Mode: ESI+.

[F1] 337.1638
BIG PEAKS: 191.106 [C12H15O2+] 337.163 [C18H25O6+ precursor]
MID-SIZE PEAKS: 99.044 [C5H7O2+] 131.085 [C10H11+] 139.072 145.101 [C11H13+] 154.050 161.096 [C11H13O+] 173.096 [C12H13O+] 179.106 [C11H15O2+] 195.117 [C15H15+] 223.112 [C16H15O+] 237.127 [C17H17O+] 255.137 [C17H19O2+ (loss of CH6O4)] 265.122 [C18H17O2+ (loss of H8O4)] 283.133 [C18H19O3+ (loss of 3 H2O)] 301.143 [C18H21O4+ (loss of 2 H2O)] 319.153 [C18H23O5+ (loss of H2O)]
Annotation: Ion C18H25O6+; neutral C18H24O6, RDBE 7; structure open. Eluted at 3.3 min.

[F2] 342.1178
BIG PEAKS: 120.044 [C7H6NO+] 138.055 [C7H8NO2+] 228.065 [C13H10NO3+]
MID-SIZE PEAKS: 69.033 [C4H5O+] 81.033 [C5H5O+] 85.028 [C4H5O2+] 97.028 [C5H5O2+] 109.028 [C6H5O2+] 123.117 [C9H15+] 127.039 [C6H7O3+] 146.023 162.055 [C9H8NO2+] 180.065 [C9H10NO3+] 187.060 [C8H11O5+] 210.055 [C13H8NO2+] 246.076 [C13H12NO4+ (loss of C2H8O4)] 306.096 [C15H16NO6+ (loss of 2 H2O)]
SMALL PEAKS: 186.055 [C11H8NO2+]
Annotation: Composition C15H20NO8+; not identified further. Likely class: Benzene and substituted derivatives. Eluted at 3.3 min.

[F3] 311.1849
BIG PEAKS: 85.065 [C5H9O+] 129.054 [C6H9O3+] 135.117 [C10H15+] 145.101 [C11H13+] 163.111 [C11H15O+] 165.054 [C9H9O3+]
MID-SIZE PEAKS: 105.070 [C8H9+] 111.044 [C6H7O2+]
SMALL PEAKS: 81.070 [C6H9+] 93.070 [C7H9+] 107.085 [C8H11+] 119.085 [C9H11+] 121.101 133.101 [C10H13+] 155.070 [C8H11O3+] 181.122 [C11H17O2+] 209.117 [C12H17O3+] 311.184 [C17H27O5+ precursor]
Annotation: Tentative composition C17H27O5+. Eluted at 3.3 min.

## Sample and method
Organism: Alternaria
Acquired on: Q Exactive
Run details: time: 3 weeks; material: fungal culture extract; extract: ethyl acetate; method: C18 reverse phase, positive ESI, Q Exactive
Title: Chemical and Genetic Fungal Diversity
Repository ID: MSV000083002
